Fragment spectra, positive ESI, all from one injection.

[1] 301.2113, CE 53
ms2 = [(58.066, 34, "C3H8N+"), (67.055, 5, "C5H7+"), (71.073, 4), (84.081, 16, "C5H10N+"), (98.097, 10, "C6H12N+"), (102.055, 5, "C4H8NO2+"), (144.102, 49, "C7H14NO2+"), (158.118, 100, "C8H16NO2+"), (301.212, 8, "precursor")]
Result: Ion C15H29N2O4+; neutral C15H28N2O4, RDBE 3; structure open. Retention time: 595 s.

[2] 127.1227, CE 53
ms2 = [(58.066, 17, "C3H8N+"), (81.045, 7), (84.081, 100, "C5H10N+"), (86.060, 4), (127.123, 7, "precursor")]
Result: Ion C7H15N2+, likely [M+H]+ of C7H14N2; structure open. Retention time: 631 s.

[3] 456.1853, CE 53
ms2 = [(78.047, 14, "C6H6+•"), (89.039, 100, "C7H5+"), (117.034, 48, "C8H5O+"), (134.037, 42, "C8H6O2+•"), (135.044, 12, "C8H7O2+"), (145.029, 20, "C9H5O2+"), (149.060, 23, "C9H9O2+"), (177.056, 26, "C10H9O3+"), (221.081, 71, "C12H13O4+"), (456.188, 33, "precursor")]
Result: Ion C21H30NO10+; neutral C21H26O10, RDBE 9; structure open. Retention time: 631 s.

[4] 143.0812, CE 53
ms2 = [(58.066, 17, "C3H8N+"), (70.065, 100, "C4H8N+"), (84.081, 10, "C5H10N+"), (97.076, 37, "C5H9N2+"), (143.082, 43, "precursor")]
Result: Ion C6H11N2O2+, likely [M+H]+ of C6H10N2O2; structure open. Likely class: Carboxylic acids and derivatives. Retention time: 638 s.
Structure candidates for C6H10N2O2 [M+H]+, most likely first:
- 0.14 N=CN1CCCC1C(=O)O (in silico)
- 0.04 4,5,6,7-tetrahydro-1H-1,3-diazepine-7-carboxylic acid, O=C(O)C1CCCN=CN1
- 0.03 1-methyl-5,6-dihydro-4H-pyrimidine-4-carboxylic acid, CN1C=NC(C(=O)O)CC1
- 0.79 other

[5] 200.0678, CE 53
ms2 = [(51.941, 12), (131.959, 18), (140.996, 72, "C4H6KO3+"), (155.003, 19), (200.069, 100, "precursor")]
Result: Composition C7H15KNO3+; not identified further. Likely class: Organonitrogen compounds. This ion alone may not settle the call. Retention time: 641 s.

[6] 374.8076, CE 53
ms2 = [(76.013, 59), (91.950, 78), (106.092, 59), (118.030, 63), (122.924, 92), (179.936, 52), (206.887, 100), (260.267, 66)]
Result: Unknown. Retention time: 647 s.

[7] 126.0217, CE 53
ms2 = [(56.050, 6), (64.084, 5), (67.086, 5), (108.012, 64, "C2H6NO2S+"), (126.022, 100, "precursor")]
Result: Composition C2H8NO3S+; not identified further. May be an in-source fragment. Retention time: 664 s.

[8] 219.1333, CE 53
ms2 = [(56.050, 16, "C3H6N+"), (67.055, 6, "C5H7+"), (84.081, 100, "C5H10N+"), (129.103, 12, "C6H13N2O+"), (130.087, 6, "C6H12NO2+"), (219.134, 12, "precursor")]
Result: Ion C9H19N2O4+, likely [M+H]+ of C9H18N2O4; structure open. Likely class: Carboxylic acids and derivatives. Retention time: 670 s.

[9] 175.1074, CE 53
ms2 = [(55.055, 5, "C4H7+"), (56.050, 45, "C3H6N+"), (67.055, 5, "C5H7+"), (70.065, 37, "C4H8N+"), (84.081, 84, "C5H10N+"), (112.076, 100, "C6H10NO+"), (175.108, 7, "precursor")]
Result: Composition C7H15N2O3+; not identified further. Likely class: Carboxylic acids and derivatives. Retention time: 673 s.
Structure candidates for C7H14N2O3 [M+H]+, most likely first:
- 0.27 N-epsilon-Formyl-L-lysine, NC(CCCCNC=O)C(=O)O
- 0.73 other

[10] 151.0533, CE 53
ms2 = [(58.053, 49), (69.058, 4), (85.076, 26, "C4H9N2+"), (86.084, 100), (118.074, 7), (134.027, 18, "C4H8NO2S+"), (151.054, 14, "precursor")]
Result: Ion C4H11N2O2S+, likely [M+H]+ of C4H10N2O2S; structure open. Retention time: 674 s.

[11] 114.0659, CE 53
ms2 = [(57.078, 3), (68.050, 6), (69.024, 3), (72.045, 4, "C3H6NO+"), (74.060, 6, "C3H8NO+"), (86.071, 10, "C3H8N3+"), (86.923, 3), (114.067, 100, "precursor")]
Result: Composition C4H8N3O+; not identified further. Retention time: 680 s.
Structure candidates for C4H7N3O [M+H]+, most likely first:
- 0.22 Creatinine, Cn1cc(O)nc1N
- 0.78 other

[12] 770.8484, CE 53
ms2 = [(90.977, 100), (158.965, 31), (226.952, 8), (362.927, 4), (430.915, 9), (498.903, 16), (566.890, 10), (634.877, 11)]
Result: No annotation. Retention time: 690 s.

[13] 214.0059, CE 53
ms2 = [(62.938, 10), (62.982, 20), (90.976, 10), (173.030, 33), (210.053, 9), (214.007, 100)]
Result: No confident match or formula. Retention time: 700 s.

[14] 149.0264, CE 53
ms2 = [(56.050, 15), (57.034, 49, "C3H5O+"), (61.011, 26, "C2H5S+"), (62.990, 53, "CH3OS+"), (65.006, 83, "CH5OS+"), (84.045, 39), (85.048, 12), (121.032, 21, "C4H9O2S+"), (132.055, 15), (149.027, 100, "precursor")]
Result: Composition C5H9O3S+; not identified further. Retention time: 726 s.

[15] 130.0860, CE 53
ms2 = [(56.050, 22, "C3H6N+"), (56.946, 7), (57.070, 11, "C4H9+"), (74.097, 16, "C4H12N+"), (84.045, 42, "C4H6NO+"), (84.049, 7), (84.081, 100, "C5H10N+"), (85.029, 10), (125.133, 11), (130.087, 27, "precursor")]
Result: Tentative: Pipecolic acid (C6H11NO2, [M+H]+), O=C(O)C1CCCCN1, or a close isomer. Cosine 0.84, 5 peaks. Retention time: 742 s.

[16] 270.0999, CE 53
ms2 = [(56.050, 24, "C3H6N+"), (61.011, 9, "C2H5S+"), (88.022, 100, "C3H6NS+"), (90.917, 6), (91.950, 10), (103.963, 6), (134.027, 21, "C4H8NO2S+"), (270.103, 21, "precursor")]
Result: Ion C9H20NO6S+, likely [M+H]+ of C9H19NO6S; structure open. Retention time: 779 s.
Structure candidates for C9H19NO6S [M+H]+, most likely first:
- 0.18 NC(CCSCC(O)C(O)C(O)CO)C(=O)O (in silico)
- 0.82 other

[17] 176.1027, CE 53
ms2 = [(70.065, 100, "C4H8N+"), (91.949, 11), (113.072, 21, "C5H9N2O+"), (159.077, 16, "C6H11N2O3+"), (163.867, 10), (176.103, 9, "precursor")]
Result: Ion C6H14N3O3+, likely [M+H]+ of C6H13N3O3; structure open. Retention time: 782 s.
Structure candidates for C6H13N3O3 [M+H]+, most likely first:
- 0.30 Citrulline, NC(=O)NCCCC(N)C(=O)O
- 0.70 other

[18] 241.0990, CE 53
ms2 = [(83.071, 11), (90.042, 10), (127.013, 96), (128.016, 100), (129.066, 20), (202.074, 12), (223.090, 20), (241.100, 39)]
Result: No annotation. Retention time: 799 s.

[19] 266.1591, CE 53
ms2 = [(58.066, 10, "C3H8N+"), (60.081, 45, "C3H10N+"), (73.028, 5, "C3H5O2+"), (104.107, 100, "C5H14NO+"), (164.943, 6), (170.836, 6), (257.948, 7), (266.160, 43, "precursor")]
Result: Composition C11H24NO6+; not identified further. Likely class: Organooxygen compounds. Retention time: 808 s.

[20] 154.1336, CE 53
ms2 = [(60.081, 19, "C3H10N+"), (68.050, 46, "C4H6N+"), (79.934, 10), (95.061, 100, "C5H7N2+"), (154.135, 56, "precursor")]
Result: Composition C8H16N3+; not identified further. May be an in-source fragment. Retention time: 887 s.

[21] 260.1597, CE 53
ms2 = [(56.050, 14, "C3H6N+"), (67.055, 16, "C5H7+"), (84.081, 100, "C5H10N+"), (86.060, 12, "C4H8NO+"), (91.951, 9), (114.055, 11, "C5H8NO2+"), (130.086, 9, "C6H12NO2+"), (147.114, 11, "C6H15N2O2+"), (202.083, 10, "C7H12N3O4+"), (260.161, 28, "precursor")]
Result: Ion C11H22N3O4+, likely [M+H]+ of C11H21N3O4; structure open. Retention time: 891 s.

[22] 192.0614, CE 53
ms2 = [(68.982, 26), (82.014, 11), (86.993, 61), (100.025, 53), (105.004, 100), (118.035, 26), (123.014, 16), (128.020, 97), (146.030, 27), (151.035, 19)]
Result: Not annotated. Retention time: 900 s.

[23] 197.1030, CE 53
ms2 = [(56.050, 12, "C3H6N+"), (62.063, 7), (68.050, 37, "C4H6N+"), (72.937, 19), (83.060, 38, "C4H7N2+"), (93.045, 24, "C5H5N2+"), (95.061, 93, "C5H7N2+"), (110.072, 100, "C5H8N3+"), (152.082, 18, "C7H10N3O+"), (179.093, 12, "C8H11N4O+")]
Result: Ion C8H13N4O2+, likely [M+H]+ of C8H12N4O2; structure open. Likely class: Carboxylic acids and derivatives. Retention time: 903 s.
Structure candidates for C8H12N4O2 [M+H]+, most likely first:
- 0.43 2-acetamido-3-(1H-imidazol-5-yl)propanamide, CC(=O)NC(Cc1cnc[nH]1)C(N)=O
- 0.32 N-acetyl-2-amino-3-(1H-imidazol-5-yl)propanamide, CC(=O)NC(=O)C(N)Cc1cnc[nH]1
- 0.25 other

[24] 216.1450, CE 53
ms2 = [(55.030, 29, "C2H3N2+"), (70.065, 34, "C4H8N+"), (72.081, 100, "C4H10N+"), (91.950, 37), (97.076, 31, "C5H9N2+"), (113.108, 68, "C6H13N2+"), (114.103, 69, "C5H12N3+"), (124.132, 22), (195.772, 23), (198.135, 32, "C8H16N5O+")]
Result: Ion C8H18N5O2+, likely [M+H]+ of C8H17N5O2; structure open. Retention time: 917 s.

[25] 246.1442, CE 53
ms2 = [(56.050, 20, "C3H6N+"), (72.045, 22, "C3H6NO+"), (84.081, 100, "C5H10N+"), (130.087, 20, "C6H12NO2+"), (133.998, 10), (246.146, 34, "precursor")]
Result: Ion C10H20N3O4+, likely [M+H]+ of C10H19N3O4; structure open. Likely class: Carboxylic acids and derivatives. Retention time: 936 s.

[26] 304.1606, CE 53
ms2 = [(56.050, 16, "C3H6N+"), (70.065, 100, "C4H8N+"), (72.081, 15, "C4H10N+"), (84.045, 35, "C4H6NO+"), (137.107, 14, "C8H13N2+"), (163.950, 11), (175.120, 14, "C6H15N4O2+"), (304.162, 33, "precursor")]
Result: Ion C11H22N5O5+, likely [M+H]+ of C11H21N5O5; structure open. Likely class: Carboxylic acids and derivatives. Retention time: 939 s.

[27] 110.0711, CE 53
ms2 = [(56.050, 49, "C3H6N+"), (81.045, 11, "C4H5N2+"), (82.053, 9), (83.061, 83, "C4H7N2+"), (93.045, 52, "C5H5N2+"), (110.072, 100, "precursor")]
Result: Composition C5H8N3+; not identified further. May be an in-source fragment. Retention time: 962 s.

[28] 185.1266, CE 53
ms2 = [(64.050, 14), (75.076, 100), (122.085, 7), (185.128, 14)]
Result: Unknown. Retention time: 985 s.

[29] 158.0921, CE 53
ms2 = [(70.065, 100, "C4H8N+"), (112.087, 31, "C5H10N3+"), (116.071, 7, "C5H10NO2+"), (158.093, 52, "precursor")]
Result: Ion C6H12N3O2+, likely [M+H]+ of C6H11N3O2; structure open. Likely class: Carboxylic acids and derivatives. Retention time: 989 s.
Structure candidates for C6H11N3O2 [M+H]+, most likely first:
- 0.30 2-amino-5-(cyanoamino)pentanoic acid, N#CNCCCC(N)C(=O)O
- 0.23 NC1=NCCCC(C(=O)O)N1
- 0.04 2-amino-2-(propyliminomethylimino)acetic acid, CCCN=CN=C(N)C(=O)O
- 0.43 other

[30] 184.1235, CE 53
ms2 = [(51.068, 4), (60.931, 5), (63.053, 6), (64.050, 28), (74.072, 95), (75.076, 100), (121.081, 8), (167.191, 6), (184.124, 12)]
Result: No confident match or formula. Retention time: 989 s.

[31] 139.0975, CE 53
ms2 = [(54.034, 26, "C3H4N+"), (68.931, 8), (78.045, 9), (81.045, 100, "C4H5N2+"), (92.111, 13), (122.072, 23, "C6H8N3+"), (139.099, 33, "precursor")]
Result: Composition C6H11N4+; not identified further. Likely class: Diazines. Retention time: 1085 s.

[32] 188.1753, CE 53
ms2 = [(58.066, 7, "C3H8N+"), (72.044, 6, "C3H6NO+"), (72.081, 100, "C4H10N+"), (91.949, 6), (100.076, 45, "C5H10NO+"), (102.133, 5), (117.103, 5, "C5H13N2O+"), (171.149, 10, "C9H19N2O+"), (188.176, 14, "precursor")]
Result: C9H21N3O, [M+H]+: N1-Acetylspermidine or an isomer (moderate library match). CC(=O)NCCCNCCCCN. Compound class: Organic acids and derivatives / Carboximidic acids and derivatives. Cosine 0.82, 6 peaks. Retention time: 1147 s.

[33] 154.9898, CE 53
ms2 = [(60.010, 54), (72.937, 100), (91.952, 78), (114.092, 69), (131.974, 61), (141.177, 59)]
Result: Unassigned. Retention time: 1148 s.

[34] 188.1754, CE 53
ms2 = [(58.066, 32, "C3H8N+"), (72.081, 100, "C4H10N+"), (74.026, 20), (84.081, 47, "C5H10N+"), (86.009, 22), (133.821, 22), (171.151, 30), (188.176, 40, "precursor")]
Result: Ion C9H22N3O+, likely [M+H]+ of C9H21N3O; structure open. Retention time: 1178 s.
Structure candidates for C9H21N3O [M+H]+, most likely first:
- 0.11 N8-Acetylspermidine, CC(=O)NCCCCNCCCN
- 0.03 N1-Acetylspermidine, CC(=O)NCCCNCCCCN
- 0.86 other

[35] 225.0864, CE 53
ms2 = [(56.976, 18), (90.016, 24), (125.015, 56), (126.019, 100, "C5H4NO3+"), (208.062, 43, "C10H10NO4+")]
Result: Composition C10H13N2O4+; not identified further. Retention time: 1295 s.

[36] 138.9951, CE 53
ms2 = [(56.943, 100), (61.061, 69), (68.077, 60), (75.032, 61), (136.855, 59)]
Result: No annotation. Retention time: 1494 s.

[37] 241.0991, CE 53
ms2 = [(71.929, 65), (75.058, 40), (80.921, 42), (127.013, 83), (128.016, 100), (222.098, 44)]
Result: Unassigned. Retention time: 1710 s.

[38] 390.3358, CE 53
ms2 = [(55.018, 100, "C3H3O+"), (84.015, 45), (91.055, 59, "C7H7+"), (327.669, 49), (390.340, 90, "precursor")]
Result: Composition C25H44NO2+; not identified further. Retention time: 1757 s.

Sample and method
Species: Rattus norvegicus
MS platform: Thermo Q Exactive Orbitrap
Dose: 15 mg/kg/day
Treatment: fluoxetine
Material: serum
Time: 3 weeks treatment
Health: control (group housed)
Sample: group: Control
Data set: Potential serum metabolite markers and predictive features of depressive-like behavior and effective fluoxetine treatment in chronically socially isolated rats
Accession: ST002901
